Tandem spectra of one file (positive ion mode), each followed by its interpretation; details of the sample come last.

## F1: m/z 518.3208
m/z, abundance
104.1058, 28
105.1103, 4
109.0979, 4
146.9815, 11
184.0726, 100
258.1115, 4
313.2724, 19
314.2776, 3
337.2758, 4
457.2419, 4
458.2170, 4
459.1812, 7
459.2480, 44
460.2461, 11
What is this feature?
The ion is C24H50NNaO7P+. Estimated probability 1.00. Retention time: 7.0 min.
Annotated peaks: 460.2461 C20H40NNaO7P+ loss of C4H10 | 459.2480 C21H41NaO7P+ loss of C3H9N | 313.2724 C19H37O3+ | 146.9815 C2H5NaO4P+ | 104.1058 C5H14NO+

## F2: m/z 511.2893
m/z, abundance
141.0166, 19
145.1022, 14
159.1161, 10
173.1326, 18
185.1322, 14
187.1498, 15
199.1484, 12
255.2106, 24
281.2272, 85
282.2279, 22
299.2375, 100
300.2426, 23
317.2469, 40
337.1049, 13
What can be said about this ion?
Ion C27H43O9+, likely [M+H]+ of C27H42O9; structure open. Estimated probability 0.90. Retention time: 3.8 min.
Annotated peaks: 317.2469 C21H33O2+ | 299.2375 C21H31O+ | 281.2272 C21H29+ | 255.2106 C19H27+ | 199.1484 C15H19+ | 185.1322 C14H17+ | 173.1326 C13H17+ | 159.1161 C12H15+ | 145.1022 C11H13+

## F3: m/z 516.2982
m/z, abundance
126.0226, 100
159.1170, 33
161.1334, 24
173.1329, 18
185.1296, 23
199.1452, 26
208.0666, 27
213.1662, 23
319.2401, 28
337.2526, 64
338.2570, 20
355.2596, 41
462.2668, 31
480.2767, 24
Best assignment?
Ion C26H46NO7S+, likely [M+H]+ of C26H45NO7S; structure open. Estimated probability 0.96. Retention time: 4.1 min.
Annotated peaks: 480.2767 C26H42NO5S+ loss of 2 H2O | 462.2668 C26H40NO4S+ loss of 3 H2O | 337.2526 C24H33O+ | 319.2401 C24H31+ | 213.1662 C13H25S+ | 173.1329 C13H17+ | 161.1334 C12H17+ | 159.1170 C12H15+ | 126.0226 C2H8NO3S+
Candidates for C26H45NO7S [M+H]+, with the chance of each: taurohyocholic acid, CC(CCC(=O)NCCS(=O)(=O)O)C1CCC2C3C(O)C(O)C4CC(O)CCC4(C)C3CCC12C (0.30) | CC(CCC(=O)NCCS(=O)(=O)O)C1CCC2C3(O)CCC4CC(O)CCC4(C)C3CC(O)C12C (0.05) | CC(CCC(=O)NCCS(=O)(=O)O)C1CCC2C3CC(O)C4CC(O)CCC4(C)C3CC(O)C12C (0.03) | something else (0.62)

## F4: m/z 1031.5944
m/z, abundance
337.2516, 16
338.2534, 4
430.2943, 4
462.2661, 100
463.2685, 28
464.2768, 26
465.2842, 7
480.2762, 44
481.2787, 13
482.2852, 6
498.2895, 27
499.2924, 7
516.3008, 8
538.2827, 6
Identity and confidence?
The ion is C52H91N2O14S2+. Estimated probability 1.00. Retention time: 4.3 min.
Candidates for C26H45NO7S [2M+H]+, with the chance of each: Taurocholic acid, CC(CCC(=O)NCCS(=O)(=O)O)C1CCC2C3C(O)CC4CC(O)CCC4(C)C3CC(O)C12C (0.30) | CC1CC(O)CC2CC(O)C3C(CC(O)C4(C)C(C(C)CCC(=O)NCCS(=O)(=O)O)CCC34)C12 (0.03) | something else (0.67)

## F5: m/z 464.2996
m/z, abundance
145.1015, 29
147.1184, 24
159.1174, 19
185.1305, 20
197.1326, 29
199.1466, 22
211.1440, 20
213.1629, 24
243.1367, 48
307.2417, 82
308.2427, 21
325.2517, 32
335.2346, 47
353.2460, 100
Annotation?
The ion is C26H42NO6+. Estimated probability 1.00. Retention time: 3.9 min.
Annotated peaks: 353.2460 C24H33O2+ | 335.2346 C24H31O+ | 325.2517 C23H33O+ | 307.2417 C23H31+ | 243.1367 C16H19O2+ | 213.1629 C16H21+ | 197.1326 C15H17+ | 159.1174 C12H15+ | 145.1015 C11H13+

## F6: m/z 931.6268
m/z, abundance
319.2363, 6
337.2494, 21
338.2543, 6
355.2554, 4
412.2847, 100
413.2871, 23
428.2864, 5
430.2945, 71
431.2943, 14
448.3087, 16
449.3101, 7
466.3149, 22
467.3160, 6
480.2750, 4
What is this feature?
The ion is C52H87N2O12+. Estimated probability 1.00. Retention time: 4.1 min.
Annotated peaks: 480.2750 C29H38NO5+ | 466.3149 C26H44NO6+ | 431.2943 C30H39O2+ | 430.2945 C26H40NO4+ | 428.2864 C19H42NO9+ | 412.2847 C26H38NO3+ | 337.2494 C19H33N2O3+ | 319.2363 C19H31N2O2+
Candidates for C26H43NO6 [2M+H]+, with the chance of each: glycocholic acid, CC(CCC(=O)NCC(=O)O)C1CCC2C3C(O)CC4CC(O)CCC4(C)C3CC(O)C12C (0.30) | something else (0.70)

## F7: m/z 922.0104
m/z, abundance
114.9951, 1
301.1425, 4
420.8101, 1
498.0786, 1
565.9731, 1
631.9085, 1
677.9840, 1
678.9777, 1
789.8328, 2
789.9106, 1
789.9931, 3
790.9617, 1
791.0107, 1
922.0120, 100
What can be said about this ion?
Unknown. Retention time: 1.5 min.

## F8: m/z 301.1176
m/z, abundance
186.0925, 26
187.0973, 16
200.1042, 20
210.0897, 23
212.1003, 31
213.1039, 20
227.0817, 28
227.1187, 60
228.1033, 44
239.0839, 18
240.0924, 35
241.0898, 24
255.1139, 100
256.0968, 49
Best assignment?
Ion C16H17N2O4+, likely [M+H]+ of C16H16N2O4; structure open. Estimated probability 0.82. Retention time: 3.4 min.
Annotated peaks: 256.0968 C15H14NO3+ loss of CH3NO | 255.1139 C15H15N2O2+ loss of CH2O2 | 228.1033 C14H14NO2+ loss of C2H3NO2 | 227.1187 C14H15N2O+ loss of C2H2O3 | 227.0817 C13H11N2O2+ loss of C3H6O2 | 213.1039 C13H13N2O+ loss of C3H4O3 | 210.0897 C11H14O4+• | 186.0925 C12H12NO+

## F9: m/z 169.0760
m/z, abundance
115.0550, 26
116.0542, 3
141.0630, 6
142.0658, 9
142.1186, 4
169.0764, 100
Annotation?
Ion C11H9N2+, likely [M+H]+ of C11H8N2; structure open. Estimated probability 0.96. Retention time: 2.4 min.
Annotated peaks: 169.0764 precursor | 142.0658 C10H8N+ loss of HCN | 115.0550 C9H7+ loss of C2H2N2
Candidates for C11H8N2 [M+H]+, with the chance of each: Carboline, c1ccc2c(c1)[nH]c1ncccc12 (0.13) | 5-Carboline, c1ccc2c(c1)[nH]c1ccncc12 (0.04) | something else (0.83)

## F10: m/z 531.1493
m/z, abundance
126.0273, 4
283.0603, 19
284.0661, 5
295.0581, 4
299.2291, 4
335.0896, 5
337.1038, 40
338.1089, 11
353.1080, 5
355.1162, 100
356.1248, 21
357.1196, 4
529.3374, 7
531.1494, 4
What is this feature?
The ion is C26H27O12+. Estimated probability 0.95. Retention time: 4.0 min.
Annotated peaks: 531.1494 precursor | 356.1248 C20H20O6+• | 355.1162 C20H19O6+ | 335.0896 C20H15O5+ | 295.0581 C17H11O5+ | 283.0603 C16H11O5+

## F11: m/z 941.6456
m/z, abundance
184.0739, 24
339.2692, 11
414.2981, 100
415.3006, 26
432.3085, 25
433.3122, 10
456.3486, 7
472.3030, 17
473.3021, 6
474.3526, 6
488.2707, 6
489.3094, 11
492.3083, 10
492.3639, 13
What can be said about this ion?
No annotation. Retention time: 5.2 min.

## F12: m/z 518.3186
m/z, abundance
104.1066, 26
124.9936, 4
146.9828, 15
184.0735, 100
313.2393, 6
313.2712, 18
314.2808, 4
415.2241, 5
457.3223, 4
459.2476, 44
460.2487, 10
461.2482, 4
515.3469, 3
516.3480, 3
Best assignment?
The ion is C24H50NNaO7P+. Class: Glycerophospholipids. Estimated probability 1.00. Retention time: 6.9 min.
Annotated peaks: 459.2476 C21H41NaO7P+ loss of C3H9N | 415.2241 C19H37NaO6P+ | 313.2393 C18H33O4+ | 146.9828 C2H5NaO4P+ | 104.1066 C5H14NO+

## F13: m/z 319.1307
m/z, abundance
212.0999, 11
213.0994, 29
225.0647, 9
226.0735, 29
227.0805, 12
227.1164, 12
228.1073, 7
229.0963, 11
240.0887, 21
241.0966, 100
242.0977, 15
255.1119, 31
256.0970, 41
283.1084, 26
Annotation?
Ion C16H19N2O5+, likely [M+H]+ of C16H18N2O5; structure open. Estimated probability 0.93. Retention time: 3.3 min.
Annotated peaks: 283.1084 C16H15N2O3+ loss of 2 H2O | 256.0970 C15H14NO3+ loss of CH5NO2 | 255.1119 C15H15N2O2+ loss of CH2O2 + H2O | 241.0966 C14H13N2O2+ loss of C2H6O3 | 240.0887 C14H12N2O2+• | 229.0963 C13H13N2O2+ loss of C3H6O3 | 227.1164 C14H15N2O+ loss of C2H4O4 | 227.0805 C13H11N2O2+ loss of C3H8O3 | 226.0735 C13H10N2O2+• | 225.0647 C13H9N2O2+ loss of C3H10O3 | 213.0994 C10H15NO4+•
Candidates for C16H18N2O5 [M+H]+, with the chance of each: C=CC1=C(C)C(O)(C=C2NC(=O)C(CCC(=O)O)=C2C)NC1=O (0.10) | C=CC1=C(C)C(=O)NC1(O)C=C1NC(=O)C(CCC(=O)O)=C1C (0.08) | C=CC1=C(C)C(=O)NC1=CC1(O)NC(=O)C(CCC(=O)O)=C1C (0.05) | something else (0.77)

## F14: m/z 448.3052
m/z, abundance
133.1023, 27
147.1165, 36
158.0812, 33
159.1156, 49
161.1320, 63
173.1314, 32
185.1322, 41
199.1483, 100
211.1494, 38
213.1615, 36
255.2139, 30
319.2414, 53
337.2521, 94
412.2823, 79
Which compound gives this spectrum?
The ion is C26H42NO5+. Estimated probability 0.99. Retention time: 3.8 min.
Annotated peaks: 412.2823 C26H38NO3+ loss of 2 H2O | 337.2521 C24H33O+ | 319.2414 C24H31+ | 211.1494 C16H19+ | 199.1483 C15H19+ | 185.1322 C14H17+ | 173.1314 C13H17+ | 161.1320 C12H17+ | 159.1156 C12H15+ | 158.0812 C7H12NO3+ | 147.1165 C11H15+ | 133.1023 C10H13+

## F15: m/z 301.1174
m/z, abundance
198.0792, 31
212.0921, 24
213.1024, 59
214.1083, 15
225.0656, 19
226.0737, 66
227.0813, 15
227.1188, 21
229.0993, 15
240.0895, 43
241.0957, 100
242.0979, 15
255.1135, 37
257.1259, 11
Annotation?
Ion C16H17N2O4+, likely [M+H]+ of C16H16N2O4; structure open. Estimated probability 0.76. Retention time: 3.7 min.
Annotated peaks: 255.1135 C15H15N2O2+ loss of CH2O2 | 241.0957 C14H13N2O2+ loss of C2H4O2 | 240.0895 C14H12N2O2+• | 227.1188 C14H15N2O+ loss of C2H2O3 | 227.0813 C13H11N2O2+ loss of C3H6O2 | 226.0737 C13H10N2O2+• | 225.0656 C13H9N2O2+ loss of C3H8O2 | 213.1024 C13H13N2O+ loss of C3H4O3 | 212.0921 C10H14NO4+ loss of C6H3N | 198.0792 C12H10N2O+•

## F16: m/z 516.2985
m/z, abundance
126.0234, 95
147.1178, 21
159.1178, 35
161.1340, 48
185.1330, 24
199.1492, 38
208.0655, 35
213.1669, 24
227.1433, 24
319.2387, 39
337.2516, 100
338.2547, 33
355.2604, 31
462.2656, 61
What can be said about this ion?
The ion is C26H46NO7S+. Estimated probability 1.00. Retention time: 3.9 min.
Annotated peaks: 462.2656 C26H40NO4S+ loss of 3 H2O | 337.2516 C24H33O+ | 227.1433 C16H19O+ | 213.1669 C13H25S+ | 199.1492 C15H19+ | 185.1330 C14H17+ | 159.1178 C12H15+ | 147.1178 C11H15+

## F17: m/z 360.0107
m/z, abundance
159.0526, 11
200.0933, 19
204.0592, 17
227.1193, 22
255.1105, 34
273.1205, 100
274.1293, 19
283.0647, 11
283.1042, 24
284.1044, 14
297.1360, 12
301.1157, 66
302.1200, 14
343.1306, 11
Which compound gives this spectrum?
Unknown. Retention time: 3.5 min.

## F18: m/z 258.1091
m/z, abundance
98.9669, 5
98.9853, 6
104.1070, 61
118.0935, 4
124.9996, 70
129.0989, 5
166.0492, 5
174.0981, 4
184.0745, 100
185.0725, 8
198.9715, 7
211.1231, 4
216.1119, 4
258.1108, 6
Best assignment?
The ion is C8H21NO6P+. Estimated probability 1.00. Retention time: 0.3 min.
Annotated peaks: 258.1108 precursor | 184.0745 C5H15NO4P+ loss of C3H6O2 | 124.9996 C2H6O4P+ | 104.1070 C5H14NO+ | 98.9853 H4O4P+

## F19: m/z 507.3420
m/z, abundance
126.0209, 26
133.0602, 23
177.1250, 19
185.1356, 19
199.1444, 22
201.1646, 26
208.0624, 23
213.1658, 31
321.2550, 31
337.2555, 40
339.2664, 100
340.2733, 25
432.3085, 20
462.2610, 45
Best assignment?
Ion C28H47N2O6+, likely [M+H]+ of C28H46N2O6; structure open. Estimated probability 0.94. Retention time: 4.3 min.
Annotated peaks: 432.3085 C26H42NO4+ loss of C2H5NO2 | 321.2550 C19H33N2O2+ | 208.0624 C13H8N2O+• | 201.1646 C15H21+ | 199.1444 C10H19N2O2+ | 133.0602 C4H9N2O3+
Candidates for C28H46N2O6 [M+H]+, with the chance of each: CC(CCC(=O)NCC(=O)O)C1CCC2C3C(O)CC4CC(NCC(=O)O)CCC4(C)C3CCC12C (0.15) | CC(CCC(=O)NCC(=O)NCC(=O)O)C1CCC2C3CC(O)C4CC(O)CCC4(C)C3CCC12C (in silico) (0.03) | something else (0.82)

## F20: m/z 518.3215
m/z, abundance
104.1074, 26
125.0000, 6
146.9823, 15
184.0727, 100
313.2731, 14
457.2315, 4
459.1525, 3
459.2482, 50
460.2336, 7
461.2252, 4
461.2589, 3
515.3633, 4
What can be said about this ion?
The ion is C24H50NNaO7P+. Estimated probability 1.00. Retention time: 6.8 min.
Annotated peaks: 459.2482 C21H41NaO7P+ loss of C3H9N | 313.2731 C19H37O3+ | 146.9823 C2H5NaO4P+ | 104.1074 C5H14NO+

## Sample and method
Source given for the study: animalia
Acquired on: maXis
Preparation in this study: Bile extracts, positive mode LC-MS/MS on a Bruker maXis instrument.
Method: positive mode LC-MS/MS, maXis
Material: bile
Project: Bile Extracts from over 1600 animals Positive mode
